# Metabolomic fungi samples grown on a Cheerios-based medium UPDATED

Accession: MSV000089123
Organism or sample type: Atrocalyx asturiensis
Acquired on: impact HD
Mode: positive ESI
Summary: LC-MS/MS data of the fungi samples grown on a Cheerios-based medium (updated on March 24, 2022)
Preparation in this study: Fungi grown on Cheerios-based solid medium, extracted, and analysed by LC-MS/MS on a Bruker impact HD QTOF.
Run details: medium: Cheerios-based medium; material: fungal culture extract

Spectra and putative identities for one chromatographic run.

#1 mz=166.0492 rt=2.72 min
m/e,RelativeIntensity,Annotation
91.0532,7.9,C7H7+
95.0470,6.2,
96.0450,10.5,C5H6NO+
103.0534,5.9,
105.0441,6.5,
110.0576,10.2,
120.0433,5.4,C7H6NO+
120.0812,5.1,
138.0540,100.0,C7H8NO2+
148.0395,4.5,C8H6NO2+
Result: The ion is C8H8NO3+. Confidence 0.99.

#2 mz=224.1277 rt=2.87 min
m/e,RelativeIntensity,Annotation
84.0439,18.2,C4H6NO+
99.0429,11.1,C5H7O2+
126.0541,30.3,C6H8NO2+
138.0538,100.0,C7H8NO2+
139.0613,32.2,C7H9NO2+•
150.0542,8.4,C8H8NO2+
164.0698,16.2,C9H10NO2+
168.0651,15.9,C8H10NO3+
182.0804,9.4,C9H12NO3+
224.1273,25.2,C12H18NO3+ (precursor)
Result: The ion is C12H18NO3+. Confidence 1.00.

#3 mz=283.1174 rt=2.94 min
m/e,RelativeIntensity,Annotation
159.0796,22.2,C11H11O+
187.0737,38.8,C12H11O2+
189.0902,25.9,C12H13O2+
201.0544,44.9,C12H9O3+
205.0843,24.7,C12H13O3+
215.0695,43.9,C13H11O3+
216.0755,29.8,C13H12O3+•
233.0803,100.0,C13H13O4+
247.0964,76.3,C14H15O4+
265.1070,43.3,C14H17O5+
Result: C14H19O6+; most likely C14H18O6 as [M+H]+. No structure assigned. Confidence 0.98.

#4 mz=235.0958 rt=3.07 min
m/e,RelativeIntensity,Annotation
128.0616,33.2,C10H8+•
129.0689,26.2,C10H9+
155.0597,18.0,
157.0636,73.1,C11H9O+
174.0670,64.4,C11H10O2+•
185.0593,100.0,C12H9O2+
186.0656,30.2,
189.0906,16.6,C12H13O2+
202.0621,36.4,C12H10O3+•
217.0850,59.9,C13H13O3+
Result: C13H15O4+; most likely C13H14O4 as [M+H]+. No structure assigned. Confidence 0.78.

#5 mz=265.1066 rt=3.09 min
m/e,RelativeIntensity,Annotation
128.0615,47.4,C10H8+•
129.0690,62.0,C10H9+
155.0554,43.5,
159.0792,59.8,C11H11O+
173.0588,72.9,C11H9O2+
187.0743,90.1,C12H11O2+
201.0533,95.8,C12H9O3+
215.0696,100.0,C13H11O3+
233.0804,77.3,C13H13O4+
247.0961,46.2,C14H15O4+
Result: The ion is C14H17O5+. Confidence 0.99.

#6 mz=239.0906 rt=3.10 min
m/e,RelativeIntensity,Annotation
137.0582,37.6,C8H9O2+
161.0592,79.5,C10H9O2+
163.0385,44.7,C9H7O3+
164.0461,42.6,C9H8O3+•
178.0619,45.8,C10H10O3+•
189.0528,61.0,C11H9O3+
190.0614,75.8,C11H10O3+•
206.0572,81.0,C11H10O4+•
207.0642,100.0,C11H11O4+
221.0804,97.8,C12H13O4+
Result: C12H15O5+; most likely C12H14O5 as [M+H]+. No structure assigned. Confidence 0.81.

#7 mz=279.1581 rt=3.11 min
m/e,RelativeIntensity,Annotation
107.0857,24.3,C8H11+
119.0848,31.1,C9H11+
121.0774,20.5,
131.0833,49.0,
133.1000,19.5,C10H13+
145.1007,43.4,C11H13+
159.1157,52.6,C12H15+
173.1318,100.0,C13H17+
177.0905,37.9,C11H13O2+
187.1470,78.8,C14H19+
Result: C16H23O4+; most likely C16H22O4 as [M+H]+. No structure assigned. Confidence 0.93.

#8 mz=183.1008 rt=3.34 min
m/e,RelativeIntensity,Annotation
72.0795,40.4,
83.0131,18.8,C4H3O2+
91.0534,22.2,C7H7+
107.0852,16.0,C8H11+
109.1024,14.8,
119.0842,16.4,C9H11+
123.0805,26.0,C8H11O+
153.0535,100.0,C8H9O3+
154.0611,99.0,C8H10O3+•
183.1016,59.5,C10H15O3+ (precursor)
Result: C10H15O3+; most likely C10H14O3 as [M+H]+. No structure assigned. Confidence 0.94.
Candidates for C10H14O3 [M+H]+, with the chance of each: Germicidin C, CCC(C)c1cc(O)c(C)c(=O)o1 0.30; 4-hydroxy-3,6-dimethyl-5-propylpyran-2-one, CCCc1c(C)oc(=O)c(C)c1O 0.10; something else 0.60

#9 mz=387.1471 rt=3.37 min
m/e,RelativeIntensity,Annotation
119.0842,32.4,C9H11+
133.0997,29.9,C10H13+
147.0794,42.4,C10H11O+
147.1162,24.3,C11H15+
161.1313,46.6,C12H17+
175.1471,92.0,C13H19+
185.1312,29.1,C14H17+
203.1426,100.0,C14H19O+
231.1373,52.3,C15H19O2+
249.1482,57.3,C15H21O3+
Result: C18H27O7S+; most likely C18H26O7S as [M+H]+. No structure assigned. Confidence 0.92.

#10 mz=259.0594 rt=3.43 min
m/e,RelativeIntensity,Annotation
143.0501,4.1,
161.0581,26.9,C10H9O2+
171.0440,9.7,C11H7O2+
175.0753,9.3,C11H11O2+
185.0593,4.7,C12H9O2+
189.0558,4.0,
203.0674,5.2,C12H11O3+
217.0484,100.0,C12H9O4+
218.0531,11.9,
259.0594,22.5,C14H11O5+ (precursor)
Result: C14H11O5+; most likely C14H10O5 as [M+H]+. No structure assigned. Confidence 0.97.
Candidates for C14H10O5 [M+H]+, with the chance of each: 8,10-dihydroxy-5-methylbenzo[h]chromene-2,4-dione, Cc1cc2cc(O)cc(O)c2c2c1C(=O)CC(=O)O2 0.30; something else 0.70

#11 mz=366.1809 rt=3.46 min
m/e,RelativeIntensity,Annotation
132.0433,21.4,C8H6NO+
165.0647,37.4,C8H9N2O2+
167.0806,96.7,C8H11N2O2+
176.1060,100.0,C11H14NO+
179.1534,31.5,C11H19N2+
207.1485,20.3,C12H19N2O+
235.1432,80.8,C13H19N2O2+
280.1077,45.3,
310.1915,31.7,C19H24N3O+
321.1598,96.7,C20H21N2O2+
Result: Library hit: Brevianamide A; C21H23N3O3; [M+H]+; C12CC34CCCN3C(=O)C1(CC1(Nc3ccccc3C1=O)C2(C)C)NC4=O. Regioisomers cannot be ruled out by MS2. Belongs to Organoheterocyclic compounds / Azaspirodecane derivatives.

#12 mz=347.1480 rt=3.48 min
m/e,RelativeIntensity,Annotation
121.0631,20.8,C8H9O+
135.0794,16.2,C9H11O+
149.0576,27.5,C9H9O2+
177.0531,25.7,C10H9O3+
225.1268,24.4,C16H17O+
229.1198,19.2,C15H17O2+
243.1367,26.3,C16H19O2+
257.1537,14.6,C17H21O2+
301.1421,31.2,C18H21O4+
303.1577,100.0,C18H23O4+
Result: Ion formula probably C19H23O6+. Confidence 0.79.

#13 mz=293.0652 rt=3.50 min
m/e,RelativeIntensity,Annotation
105.0688,4.6,C8H9+
133.0637,4.9,C9H9O+
146.0229,6.5,
161.0587,13.8,C10H9O2+
189.0542,17.9,C11H9O3+
191.0704,3.8,
217.0488,100.0,C12H9O4+
218.0521,12.2,
247.0597,62.9,C13H11O5+
248.0636,9.3,
Result: C14H13O7+; most likely C14H12O7 as [M+H]+. No structure assigned. Confidence 0.96.
Candidates for C14H12O7 [M+H]+, with the chance of each: Cc1c(CC(=O)O)c(=O)oc2cc(OCC(=O)O)ccc12 0.24; COc1cc2oc(=O)c(CC(=O)O)c(C)c2c2c1OCO2 0.04; something else 0.72

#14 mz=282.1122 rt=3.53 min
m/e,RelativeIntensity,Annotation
195.0829,34.4,
207.0676,67.5,C14H9NO+•
208.0726,36.7,
222.0910,40.7,C15H12NO+
223.0982,28.7,C15H13NO+•
235.0623,47.3,C15H9NO2+•
250.0861,100.0,C16H12NO2+
266.0801,69.2,C16H12NO3+
267.0882,34.3,C16H13NO3+•
282.1123,44.1,C17H16NO3+ (precursor)
Result: C17H16NO3+; most likely C17H15NO3 as [M+H]+. No structure assigned. Confidence 0.99.

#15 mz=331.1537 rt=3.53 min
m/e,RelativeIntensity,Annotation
147.0424,33.4,C9H7O2+
151.0753,29.0,C9H11O2+
175.0384,68.3,C10H7O3+
201.0535,28.1,C12H9O3+
225.0914,35.0,
243.1009,41.2,C15H15O3+
287.1632,26.8,C18H23O3+
288.1352,100.0,C17H20O4+•
289.1427,41.2,C17H21O4+
331.1549,30.5,C19H23O5+ (precursor)
Result: The ion is C19H23O5+. Confidence 0.99.

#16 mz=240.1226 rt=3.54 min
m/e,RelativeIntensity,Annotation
126.0538,4.7,C6H8NO2+
138.0535,26.7,C7H8NO2+
152.0333,100.0,C7H6NO3+
153.0369,5.1,
170.0444,22.9,C7H8NO4+
204.1024,7.9,
Result: C12H18NO4+; most likely C12H17NO4 as [M+H]+. No structure assigned. Confidence 0.97.

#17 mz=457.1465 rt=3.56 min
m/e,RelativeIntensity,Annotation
120.0434,13.4,C7H6NO+
195.0502,22.1,
205.0349,31.9,C8H5N4O3+
218.0665,10.6,C9H8N5O2+
223.0454,71.1,C8H7N4O4+
232.0827,9.9,
234.0617,17.5,C9H8N5O3+
260.0772,100.0,C11H10N5O3+
261.0798,13.6,
278.0882,68.1,
Result: C20H21N6O7+; most likely C20H20N6O7 as [M+H]+. No structure assigned. Likely class: Pteridines and derivatives. Confidence 0.99.
Candidates for C20H20N6O7 [M+H]+, with the chance of each: Terrelumamide A, COC(=O)c1ccccc1NC(=O)C(NC(=O)c1cnc2c(n1)c(O)nc(=O)n2C)C(C)O 0.45; Isoterrelumamide A, COC(=O)c1ccccc1NC(=O)C(NC(=O)c1cnc2nc(O)n(C)c(=O)c2n1)C(C)O 0.15; something else 0.40

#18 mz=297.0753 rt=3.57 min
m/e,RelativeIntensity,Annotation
119.0478,5.7,C8H7O+
121.0272,13.5,C7H5O2+
135.0430,7.1,C8H7O2+
147.0421,15.5,C9H7O2+ coumaroyl acylium
195.0810,7.5,
223.0747,100.0,C15H11O2+
224.0780,20.2,
251.0698,15.7,C16H11O3+
279.0653,10.4,C17H11O4+
297.0750,21.2,C17H13O5+ (precursor)
Result: Level 2: C17H12O5 | [M+H]+ | O=C1OC(=Cc2ccc(O)cc2)C(=O)C1c1ccc(O)cc1

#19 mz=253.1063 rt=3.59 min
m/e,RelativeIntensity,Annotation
163.0388,8.4,C9H7O3+
177.0544,12.5,C10H9O3+
189.0537,8.9,C11H9O3+
191.0332,11.6,C10H7O4+
192.0400,7.5,
206.0565,100.0,C11H10O4+•
207.0636,40.6,C11H11O4+
208.0363,16.2,
235.0960,29.8,C13H15O4+
253.1058,9.5,C13H17O5+ (precursor)
Result: C13H17O5+; most likely C13H16O5 as [M+H]+. No structure assigned. Confidence 0.81.

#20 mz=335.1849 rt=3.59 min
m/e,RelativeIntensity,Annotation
151.0742,50.3,C9H11O2+
163.0736,9.6,C10H11O2+
229.1211,14.3,C15H17O2+
244.1456,10.7,C16H20O2+•
245.1539,100.0,C16H21O2+
246.1559,12.8,
258.0526,16.8,
273.0750,26.7,
289.1787,52.6,C18H25O3+
335.1841,11.6,C19H27O5+ (precursor)
Result: The ion is C19H27O5+. Confidence 0.95.

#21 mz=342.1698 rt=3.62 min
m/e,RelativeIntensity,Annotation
121.0639,10.5,C8H9O+
126.0541,12.0,C6H8NO2+
138.0540,39.7,C7H8NO2+
192.1013,11.0,C11H14NO2+
204.1011,45.4,C12H14NO2+
258.1119,57.9,C15H16NO3+
285.0991,40.1,C16H15NO4+•
286.1068,100.0,C16H16NO4+
287.1103,16.8,
342.1700,84.9,C20H24NO4+ (precursor)
Result: The ion is C20H24NO4+. Confidence 1.00.

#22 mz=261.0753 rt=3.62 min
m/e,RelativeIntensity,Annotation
137.0231,11.2,C7H5O3+
173.0587,12.5,C11H9O2+
177.0540,10.9,C10H9O3+
201.0536,20.7,C12H9O3+
203.0337,22.5,C11H7O4+
203.0686,14.1,C12H11O3+
217.0488,13.2,C12H9O4+
218.0568,44.0,C12H10O4+•
233.0798,100.0,C13H13O4+
261.0740,20.8,C14H13O5+ (precursor)
Result: The ion is C14H13O5+. Confidence 0.99.

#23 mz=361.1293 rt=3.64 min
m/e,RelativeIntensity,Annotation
129.0442,3.3,
130.0640,19.6,C9H8N+
159.0542,4.3,C9H7N2O+
202.0603,3.1,
230.0555,100.0,C11H8N3O3+
231.0585,15.2,
Result: C20H17N4O3+; most likely C20H16N4O3 as [M+H]+. No structure assigned. Likely class: Diazanaphthalenes. Confidence 0.96.
Candidates for C20H16N4O3 [M+H]+, with the chance of each: 3-Hydroxyglyantrypine, O=C1NC(O)c2nc3ccccc3c(=O)n2C1Cc1c[nH]c2ccccc12 0.49; Versiquinazoline I, O=c1c2cccc(O)c2nc2n1C(Cc1c[nH]c3ccccc13)C(O)=NC2 0.07; something else 0.44

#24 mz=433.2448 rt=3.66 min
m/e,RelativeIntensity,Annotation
72.0794,11.9,C4H10N+
136.0748,100.0,C8H10NO+
143.1172,17.7,C7H15N2O+
171.1123,16.4,C8H15N2O2+
171.1487,22.4,C9H19N2O+
199.1412,10.6,
207.1127,39.5,C11H15N2O2+
235.1073,28.1,C12H15N2O3+
235.1432,33.2,C13H19N2O2+
263.1378,17.1,C14H19N2O3+
Result: C22H33N4O5+; most likely C22H32N4O5 as [M+H]+. No structure assigned. Confidence 0.95.
Candidates for C22H32N4O5 [M+H]+, with the chance of each: CC1NC(=O)C(Cc2ccc(O)cc2)NC(=O)C(C(C)C)NC(=O)C(C(C)C)NC1=O (in silico) 0.09; CC1NC(=O)C(C(C)C)NC(=O)C(C(C)C)NC(=O)C(Cc2ccc(O)cc2)NC1=O (in silico) 0.08; something else 0.83

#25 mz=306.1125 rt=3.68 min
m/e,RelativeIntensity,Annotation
235.0992,7.0,
246.0897,15.2,C17H12NO+
262.0867,5.1,
263.0941,100.0,C17H13NO2+•
264.0981,15.9,
274.0869,13.3,
275.0932,26.1,C18H13NO2+•
278.1177,12.3,C18H16NO2+
291.0893,30.7,C18H13NO3+•
306.1124,9.8,C19H16NO3+ (precursor)
Result: The ion is C19H16NO3+. Confidence 0.99.

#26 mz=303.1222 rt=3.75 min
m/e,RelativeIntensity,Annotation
136.0135,15.3,C7H4O3+•
151.0382,51.6,C8H7O3+
173.0598,23.0,C11H9O2+
179.0334,100.0,C9H7O4+
180.0368,13.6,
187.0751,18.1,C12H11O2+
191.0689,13.2,C11H11O3+
193.0492,13.2,C10H9O4+
219.0279,37.3,C11H7O5+
275.1281,44.3,C16H19O4+
Result: The ion is C17H19O5+. Confidence 0.90.

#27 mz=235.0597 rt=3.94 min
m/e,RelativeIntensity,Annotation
122.0353,11.5,C7H6O2+•
146.0347,9.2,
150.0307,25.8,C8H6O3+•
151.0367,15.3,
164.0443,14.7,
177.0538,11.3,C10H9O3+
192.0402,83.9,C10H8O4+•
206.0558,8.4,
207.0653,100.0,C11H11O4+
235.0600,12.7,C12H11O5+ (precursor)
Result: C12H11O5+; most likely C12H10O5 as [M+H]+. No structure assigned. Confidence 0.92.

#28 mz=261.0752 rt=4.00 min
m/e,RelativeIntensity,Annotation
115.0544,11.2,C9H7+
173.0590,10.9,C11H9O2+
177.0545,16.0,C10H9O3+
201.0540,16.3,C12H9O3+
203.0341,22.3,C11H7O4+
203.0693,15.0,C12H11O3+
217.0494,18.2,C12H9O4+
218.0564,39.5,C12H10O4+•
233.0802,100.0,C13H13O4+
261.0756,24.4,C14H13O5+ (precursor)
Result: The ion is C14H13O5+. Confidence 0.99.

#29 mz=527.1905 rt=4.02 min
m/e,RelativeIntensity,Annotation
151.0378,58.0,C8H7O3+
187.1103,24.1,C13H15O+
245.1170,15.6,C15H17O3+
247.0588,100.0,C13H11O5+
248.0620,17.7,
261.0386,15.1,C13H9O6+
461.1591,16.4,C27H25O7+
491.1693,37.8,C28H27O8+
509.1832,16.6,
527.1932,24.7,C28H31O10+ (precursor)
Result: The ion is best explained as C28H31O10+.

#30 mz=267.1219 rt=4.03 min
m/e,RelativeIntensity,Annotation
189.0536,60.3,C11H9O3+
189.0894,29.5,C12H13O2+
191.0686,26.5,C11H11O3+
205.0499,25.6,
206.0564,94.5,C11H10O4+•
207.0628,28.0,C11H11O4+
217.0862,37.0,
220.0719,100.0,C12H12O4+•
221.0793,35.6,C12H13O4+
235.0956,36.0,C13H15O4+
Result: The ion is C14H19O5+. Confidence 1.00.

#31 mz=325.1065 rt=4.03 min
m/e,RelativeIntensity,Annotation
91.0536,22.4,C7H7+
105.0329,17.3,C7H5O+
145.0639,24.3,C10H9O+
161.0588,23.0,C10H9O2+
191.0847,100.0,C15H11+
192.0881,17.7,
219.0794,30.9,C16H11O+
220.0863,18.0,C16H12O+•
251.1055,19.6,C17H15O2+
279.1013,51.5,C18H15O3+
Result: The ion is C19H17O5+. Confidence 1.00.

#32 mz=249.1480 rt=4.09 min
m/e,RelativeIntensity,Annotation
105.0689,65.3,C8H9+
119.0847,100.0,C9H11+
133.1000,81.6,C10H13+
145.0999,47.2,C11H13+
147.0791,52.6,C10H11O+
159.1165,42.6,C12H15+
161.1320,66.4,C12H17+
175.1474,45.1,C13H19+
185.1321,46.9,C14H17+
203.1421,46.3,C14H19O+
Result: The ion is C15H21O3+. Likely class: Prenol lipids. Confidence 1.00.

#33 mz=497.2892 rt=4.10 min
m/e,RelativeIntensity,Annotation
147.0796,13.6,C10H11O+
161.0952,21.2,C11H13O+
175.1470,16.6,C13H19+
185.1314,16.0,C14H17+
203.1425,69.1,C14H19O+
221.1528,22.4,C14H21O2+
231.0644,22.0,C13H11O4+
231.1372,100.0,C15H19O2+
232.1408,17.6,
249.1480,73.5,C15H21O3+
Result: The ion is C30H41O6+. Confidence 0.97.

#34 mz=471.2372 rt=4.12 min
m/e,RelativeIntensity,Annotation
135.0430,16.9,C8H7O2+
177.0532,4.4,C10H9O3+
219.0651,3.1,
231.0645,100.0,C13H11O4+
232.0680,16.2,
269.0798,6.2,C16H13O4+
435.2174,4.7,
453.2281,3.8,
471.2387,9.7,C27H35O7+ (precursor)
Result: C27H35O7+; most likely C27H34O7 as [M+H]+. No structure assigned. Likely class: Naphthopyrans. Confidence 0.99.
Candidates for C27H34O7 [M+H]+, with the chance of each: Arigsugacin I, COc1ccc(-c2cc3c(c(=O)o2)CC2(O)C(C)(CCC4(O)C(C)(C)C(O)CCC24C)O3)cc1 0.06; COc1ccc(-c2cc3c(c(=O)o2)C(O)C2C(C)(CCC4(O)C(C)(C)C(O)CCC24C)O3)cc1 (in silico) 0.04; something else 0.90

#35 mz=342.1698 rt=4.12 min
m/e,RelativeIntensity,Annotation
121.0636,12.8,C8H9O+
138.0541,45.7,C7H8NO2+
162.0539,14.6,C9H8NO2+
192.1002,11.8,C11H14NO2+
204.1015,52.0,C12H14NO2+
258.1124,49.0,C15H16NO3+
285.0996,38.5,C16H15NO4+•
286.1068,82.2,C16H16NO4+
287.1106,13.1,
342.1699,100.0,C20H24NO4+ (precursor)
Result: The ion is C20H24NO4+. Confidence 1.00.

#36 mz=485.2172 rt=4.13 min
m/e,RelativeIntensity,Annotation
135.0436,24.4,C8H7O2+
177.0549,5.8,
217.0496,11.5,C12H9O4+
231.0648,100.0,C13H11O4+
232.0683,15.4,
243.0641,9.8,C14H11O4+
353.1377,19.1,C21H21O5+
449.1956,5.8,C27H29O6+
467.2075,5.4,
485.2180,21.5,C27H33O8+ (precursor)
Result: C27H33O8+; most likely C27H32O8 as [M+H]+. No structure assigned. Confidence 0.95.
Candidates for C27H32O8 [M+H]+, with the chance of each: Arisugacin O, COc1ccc(-c2cc3c(c(=O)o2)CC2(O)C(C)(CCC4(O)C(C)(C)C(O)CC(=O)C24C)O3)cc1 0.16; Isoterreulactone A, COc1ccc(-c2cc3c(c(=O)o2)CC2(O)C(C)(CCC4(O)C(C)(C)OC(=O)CCC42C)O3)cc1 0.07; COc1ccc(-c2cc3c(c(=O)o2)CC2C(C)(CCC4(O)C(C)(C)OC(=O)C(O)CC24C)O3)cc1 0.03; something else 0.74

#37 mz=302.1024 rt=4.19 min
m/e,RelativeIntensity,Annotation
173.0593,8.3,C11H9O2+
185.0584,8.1,C12H9O2+
201.0542,13.5,C12H9O3+
203.0684,8.6,C12H11O3+
218.0560,16.7,C12H10O4+•
233.0806,98.7,C13H13O4+
234.0859,11.0,
261.0758,100.0,C14H13O5+
262.0782,13.2,
302.1024,10.1,C16H16NO5+ (precursor)
Result: Formula C16H15NO5 ([M+H]+), rings plus double bonds: 10. No structure assigned.

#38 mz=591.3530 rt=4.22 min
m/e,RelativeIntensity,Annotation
113.0585,5.3,C6H9O2+
253.1944,15.2,C19H25+
269.1895,100.0,C19H25O+
270.1930,21.2,
271.2025,9.1,C19H27O+
353.2479,15.8,C24H33O2+
411.2899,35.2,C20H43O8+
412.2931,9.9,
429.3011,17.6,
430.3030,5.0,
Result: C33H51O9+; most likely C33H50O9 as [M+H]+. No structure assigned. Confidence 0.94.
